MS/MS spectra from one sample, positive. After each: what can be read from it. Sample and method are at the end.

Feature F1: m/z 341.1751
137.060 100 C8H9O2+
151.076 78 C9H11O2+
177.091 39 C11H13O2+
133.065 30 C9H9O+
341.175 21 precursor
163.076 16 C10H11O2+
309.148 14
326.151 13
147.081 12 C10H11O+
187.076 11 C12H11O2+
What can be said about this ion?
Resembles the [M+H-2H2O]+ spectrum of Secoisolariciresinol (COc1cc(CC(CO)C(CO)Cc2ccc(O)c(OC)c2)ccc1O, m/z 327.1591); the precursor differs by +CH2. (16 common, 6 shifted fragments) That gives C21H25O4+. Treat the relationship as a lead only. CE 27.5.

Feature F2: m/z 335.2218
93.071 100 C7H9+
249.149 81 C15H21O3+ loss of C5H10O
107.086 72 C8H11+
95.050 58 C6H7O+
67.055 52 C5H7+
81.071 51 C6H9+
95.086 34 C7H11+
105.070 32 C8H9+
69.034 30 C4H5O+
79.055 28 C6H7+
Which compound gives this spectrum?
The ion is C20H31O4+. (p = 1.00). CE 27.5.

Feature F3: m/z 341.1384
137.060 100 C8H9O2+
291.102 61 C19H15O3+ loss of CH6O2
323.128 56 C20H19O4+ loss of H2O
271.097 48 C16H15O4+ loss of C4H6O
270.089 41 C16H14O4+•
187.075 37 C12H11O2+
341.138 33 precursor
263.107 23 C18H15O2+ loss of C2H6O3
175.076 20 C11H11O2+
217.086 18 C13H13O3+
What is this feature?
The ion is C20H21O5+. Class: Furanoid lignans. (p = 1.00). CE 27.5.

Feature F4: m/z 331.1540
81.071 100 C6H9+
151.075 76 C9H11O2+
137.060 68 C8H9O2+
123.117 66 C9H15+
287.128 40 C17H19O4+ loss of C2H4O
169.122 38 C10H17O2+
189.091 30 C12H13O2+
91.055 27 C7H7+
255.102 24 C16H15O3+ loss of C3H8O2
227.107 22 C15H15O2+
What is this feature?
The ion is C19H23O5+. (p = 0.99). CE 27.5.

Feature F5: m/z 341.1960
137.060 100 C8H9O2+
291.102 48
323.185 39 C18H27O5+ loss of H2O
81.071 38 C6H9+
95.086 36 C7H11+
323.127 33
187.075 28 C12H11O2+
271.097 26
81.034 25 C5H5O+
151.076 25 C9H11O2+
Annotation?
The ion is C18H29O6+. (p = 0.92). CE 27.5.

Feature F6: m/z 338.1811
141.091 100 C8H13O2+
123.081 68 C8H11O+
95.086 15 C7H11+
105.070 11 C8H9+
79.055 10 C6H7+
85.029 8 C4H5O2+
159.102 6 C8H15O3+
143.107 5
107.086 4 C8H11+
67.055 4 C5H7+
What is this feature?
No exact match. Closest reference: [(2S,3R,4S,5S,6R)-3,4,5-trihydroxy-6-(hydroxymethyl)oxan-2-yl] (2E,6E)-8-hydroxy-2,6-dimethylocta-2,6-dienoate, CC(=CCO)CCC=C(C)C(=O)OC1OC(CO)C(O)C(O)C1O ([M+NH4]+ 364.1966), shifted by -26.0157 (-C2H2). (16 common, 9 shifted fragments) Likely C14H24O8, observed as [M+NH4]+. Treat the relationship as a lead only. CE 27.5.

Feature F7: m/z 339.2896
81.071 100 C6H9+
95.086 89 C7H11+
109.102 54 C8H13+
69.071 49 C5H9+
321.279 40 C21H37O2+ loss of H2O
83.086 33 C6H11+
55.055 33 C4H7+
123.117 32 C9H15+
67.055 29 C5H7+
97.102 26 C7H13+
Which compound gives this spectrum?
The ion is C21H39O3+. Class: Fatty Acyls. (p = 1.00). CE 27.5.

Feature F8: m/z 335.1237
69.071 100 C5H9+
150.055 77 C8H8NO2+
317.113 34 C16H17N2O5+ loss of H2O
335.124 33 precursor
218.118 29 C13H16NO2+
166.050 26 C8H8NO3+
246.112 24 C14H16NO3+ loss of C2H3NO3
97.065 17 C6H9O+
228.102 15 C14H14NO2+
289.118 14
Identity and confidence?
The ion is C16H19N2O6+. (p = 0.95). CE 27.5.

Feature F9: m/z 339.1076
177.055 100 C10H9O3+
145.028 57 C9H5O2+
117.034 22 C8H5O+
321.097 18 C16H17O7+ loss of H2O
81.034 14 C5H5O+
149.060 7 C9H9O2+
89.039 6 C7H5+
69.034 5 C4H5O+
339.108 5 precursor
85.029 5 C4H5O2+
What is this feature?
The ion is C16H19O8+. Class: Cinnamic acids and derivatives. (p = 1.00). CE 27.5.

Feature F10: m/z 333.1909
69.071 100 C5H9+
153.128 47 C10H17O+
83.086 37 C6H11+
81.034 24 C5H5O+
55.055 18 C4H7+
95.086 18 C7H11+
137.060 16 C8H9O2+
171.138 15 C10H19O2+
57.071 15 C4H9+
81.071 14 C6H9+
What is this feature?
The ion is C16H29O7+. (p = 1.00). CE 27.5.

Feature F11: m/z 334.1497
137.060 100 C8H9O2+
85.029 28 C4H5O2+
91.055 13 C7H7+
155.070 11 C8H11O3+
119.049 8 C8H7O+
145.050 7 C6H9O4+
97.029 6 C5H5O2+
69.035 5 C4H5O+
180.086 5 C6H14NO5+
127.039 4 C6H7O3+
Annotation?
Ion C14H24NO8+, likely [M+NH4]+ of C14H20O8; structure open. (p = 0.99). CE 27.5.
Structure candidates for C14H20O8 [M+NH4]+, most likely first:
2-Hydroxy-4-(2-hydroxyethyl)phenyl-beta-D-glucopyranoside, OCCc1ccc(OC2OC(CO)C(O)C(O)C2O)c(O)c1 0.20
Cimidahurinine, OCCc1ccc(O)c(OC2OC(CO)C(O)C(O)C2O)c1 0.09
not listed 0.71

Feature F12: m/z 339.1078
177.055 100 C10H9O3+
145.029 53 C9H5O2+
117.034 22 C8H5O+
321.097 13 C16H17O7+ loss of H2O
81.034 10 C5H5O+
149.060 7 C9H9O2+
89.039 6 C7H5+
69.034 5 C4H5O+
339.108 4 precursor
85.029 4 C4H5O2+
Identity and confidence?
The ion is C16H19O8+. Class: Cinnamic acids and derivatives. (p = 1.00). CE 27.5.

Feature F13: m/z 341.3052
69.071 100 C5H9+
83.086 82 C6H11+
97.102 60 C7H13+
55.055 57 C4H7+
57.071 53 C4H9+
81.071 48 C6H9+
71.086 46 C5H11+
95.086 45 C7H11+
111.117 41 C8H15+
109.102 31 C8H13+
Annotation?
The ion is C21H41O3+. (p = 1.00). CE 27.5.

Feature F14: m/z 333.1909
69.071 100 C5H9+
153.128 47 C10H17O+
83.086 37 C6H11+
81.034 24 C5H5O+
55.055 18 C4H7+
95.086 18 C7H11+
137.060 16 C8H9O2+
171.138 15 C10H19O2+
57.071 15 C4H9+
81.071 14 C6H9+
Which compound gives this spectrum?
The ion is C16H29O7+. (p = 1.00). CE 27.5.

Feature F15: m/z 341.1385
137.060 100 C8H9O2+
323.128 41 C20H19O4+ loss of H2O
187.076 38 C12H11O2+
291.102 32 C19H15O3+ loss of CH6O2
217.086 23 C13H13O3+
341.138 21 precursor
311.127 18
189.091 17 C12H13O2+
248.083 16 C17H12O2+•
279.102 15 C18H15O3+ loss of C2H6O2
What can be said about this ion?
The ion is C20H21O5+. (p = 1.00). CE 27.5.

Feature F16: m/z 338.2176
141.128 100 C9H17O+
159.138 98 C9H19O2+
123.117 56 C9H15+
177.055 37 C10H9O3+
57.034 33 C3H5O+
81.071 27 C6H9+
145.029 18 C9H5O2+
69.071 11 C5H9+
85.029 10 C4H5O2+
81.034 6 C5H5O+
What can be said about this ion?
Ion C15H32NO7+, likely [M+NH4]+ of C15H28O7; structure open. (p = 0.97). CE 27.5.

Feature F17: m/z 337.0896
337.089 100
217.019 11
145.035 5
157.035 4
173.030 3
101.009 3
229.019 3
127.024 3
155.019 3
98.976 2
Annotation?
No annotation. CE 27.5.

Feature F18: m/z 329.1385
137.060 100 C8H9O2+
175.076 53 C11H11O2+
187.076 44 C12H11O2+
311.128 32 C19H19O4+ loss of H2O
98.985 28
160.052 15 C10H8O2+•
283.097 12 C17H15O4+ loss of C2H6O
279.102 12 C18H15O3+ loss of CH6O2
219.080 9 C16H11O+
121.102 8 C9H13+
Best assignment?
The ion is C19H21O5+. (p = 1.00). CE 27.5.

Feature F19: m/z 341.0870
179.034 100 C9H7O4+
123.044 9 C7H7O2+
133.029 8 C8H5O2+
137.060 5
What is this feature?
C15H16O9, seen as [M+H]+. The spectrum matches Esculin, O=c1ccc2cc(OC3OC(CO)C(O)C(O)C3O)c(O)cc2o1 (MSI level 2). The isomer Cichoriin (O=c1ccc2cc(O)c(OC3OC(CO)C(O)C(O)C3O)cc2o1) fits about as well. CE 27.5.

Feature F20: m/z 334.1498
137.060 100 C8H9O2+
172.097 75 C8H14NO3+
154.086 42 C8H12NO2+
126.092 31 C7H12NO+
155.070 22 C8H11O3+
85.029 13 C4H5O2+
127.075 12 C7H11O2+
109.065 10 C7H9O+
81.071 10 C6H9+
121.065 8 C8H9O+
Identity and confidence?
The ion is C14H24NO8+. (p = 1.00). CE 27.5.

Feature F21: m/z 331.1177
177.055 100 C10H9O3+
145.029 51 C9H5O2+
137.060 51 C8H9O2+
151.075 42 C9H11O2+
81.071 34 C6H9+
123.117 24
287.128 24 C17H19O4+ loss of CO2
117.034 22 C8H5O+
98.985 19
91.055 17 C7H7+
Identity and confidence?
The ion is C18H19O6+. (p = 0.98). CE 27.5.

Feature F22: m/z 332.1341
108.081 100 C7H10N+
152.071 83 C8H10NO2+
332.135 71 precursor
314.123 41 C14H20NO7+ loss of H2O
170.081 20 C8H12NO3+
136.076 16 C8H10NO+
124.076 15 C7H10NO+
134.060 15 C8H8NO+
85.029 13 C4H5O2+
69.034 6 C4H5O+
What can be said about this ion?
The ion is C14H22NO8+. Class: Pyridines and derivatives. (p = 1.00). CE 27.5.

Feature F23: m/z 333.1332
167.070 100 C9H11O3+
137.060 95 C8H9O2+
122.037 9
288.099 9
69.071 8 C5H9+
123.044 7 C7H7O2+
What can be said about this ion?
The ion is C18H21O6+. (p = 0.99). CE 27.5.

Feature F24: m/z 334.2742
165.128 100 C11H17O+
334.274 77 precursor
72.045 73 C3H6NO+
236.201 40 C15H26NO+ loss of C6H10O
109.065 23 C7H9O+
95.086 21 C7H11+
114.092 16 C6H12NO+
182.154 15 C11H20NO+
95.050 15 C6H7O+
81.071 15 C6H9+
Best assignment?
The ion is C21H36NO2+. (p = 0.97). CE 27.5.

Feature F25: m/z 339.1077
147.044 100 C9H7O2+
177.055 58 C10H9O3+
145.029 31
119.049 26 C8H7O+
117.034 12
91.055 11 C7H7+
321.096 7
81.034 6 C5H5O+
149.060 5
What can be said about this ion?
Level 3: related to the [M+H]+ ion of 3-[4-[(2S,3R,4S,5S,6R)-3,4,5-trihydroxy-6-(hydroxymethyl)oxan-2-yl]oxyphenyl]prop-2-enoic acid, O=C(O)C=Cc1ccc(OC2OC(CO)C(O)C(O)C2O)cc1, with +C (+12.0000 Da). 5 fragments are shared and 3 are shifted. So [M+H]+ of C16H18O8. The scaffold is a hypothesis. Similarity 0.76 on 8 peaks. CE 27.5.

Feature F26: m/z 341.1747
137.060 100 C8H9O2+
151.075 83 C9H11O2+
177.091 41 C11H13O2+
133.065 32 C9H9O+
341.174 18 precursor
163.076 15 C10H11O2+
147.081 14 C10H11O+
309.148 13 C20H21O3+ loss of CH4O
326.151 12
165.091 12 C10H13O2+
Best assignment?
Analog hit: Secoisolariciresinol | COc1cc(CC(CO)C(CO)Cc2ccc(O)c(OC)c2)ccc1O | [M+H-2H2O]+ | delta +14.0157 | +CH2. (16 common, 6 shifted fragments) That gives C21H25O4+. The link is tentative. CE 27.5.

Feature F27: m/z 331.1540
81.071 100 C6H9+
123.117 64 C9H15+
151.075 53 C9H11O2+
137.060 44 C8H9O2+
169.122 33 C10H17O2+
287.128 28 C17H19O4+ loss of C2H4O
67.055 22 C5H7+
95.086 18 C7H11+
189.091 17 C12H13O2+
91.055 16 C7H7+
Annotation?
The ion is C19H23O5+. (p = 0.99). CE 27.5.

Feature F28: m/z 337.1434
337.143 100 precursor
305.117 39 C20H17O3+ loss of CH4O
306.125 34 C20H18O3+•
291.101 30 C19H15O3+ loss of C2H6O
307.097 15 C19H15O4+ loss of C2H6
322.120 15 C20H18O4+•
262.099 11 C18H14O2+•
290.094 11 C19H14O3+•
263.107 10 C18H15O2+ loss of C3H6O2
274.099 10 C19H14O2+•
What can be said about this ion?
The ion is C21H21O4+. (p = 1.00). CE 27.5.

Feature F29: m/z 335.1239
317.113 100 C16H17N2O5+ loss of H2O
255.113 58 C15H15N2O2+ loss of CH4O4
299.103 56 C16H15N2O4+ loss of 2 H2O
256.097 27 C15H14NO3+ loss of CH5NO3
226.072 24 C10H12NO5+
335.124 16 precursor
288.075 12 C14H12N2O5+•
237.102 11 C15H13N2O+ loss of CH6O5
281.092 11 C16H13N2O3+ loss of 3 H2O
253.097 11 C15H13N2O2+ loss of CH6O4
Which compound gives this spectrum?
Ion C16H19N2O6+, likely [M+H]+ of C16H18N2O6; structure open. (p = 0.83). CE 27.5.

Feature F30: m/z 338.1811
141.091 100 C8H13O2+
105.070 61 C8H9+
123.081 49 C8H11O+
95.086 34 C7H11+
159.102 30 C8H15O3+
79.055 29 C6H7+
259.065 12
85.029 10 C4H5O2+
93.071 10 C7H9+
69.035 8 C4H5O+
Which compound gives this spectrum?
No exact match. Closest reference: [(2S,3R,4S,5S,6R)-3,4,5-trihydroxy-6-(hydroxymethyl)oxan-2-yl] (2E,6E)-8-hydroxy-2,6-dimethylocta-2,6-dienoate, CC(=CCO)CCC=C(C)C(=O)OC1OC(CO)C(O)C(O)C1O ([M+NH4]+ 364.1966), shifted by -26.0157 (-C2H2). 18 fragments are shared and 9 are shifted. That gives C14H24O8 ([M+NH4]+). The scaffold is a hypothesis. CE 27.5.

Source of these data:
Study organism: Forsythia viridissima
Mass spectrometer: Q Exactive
Dataset: Reference metabolome of Forsythia viridissima, several tissues, redundant spectra removed
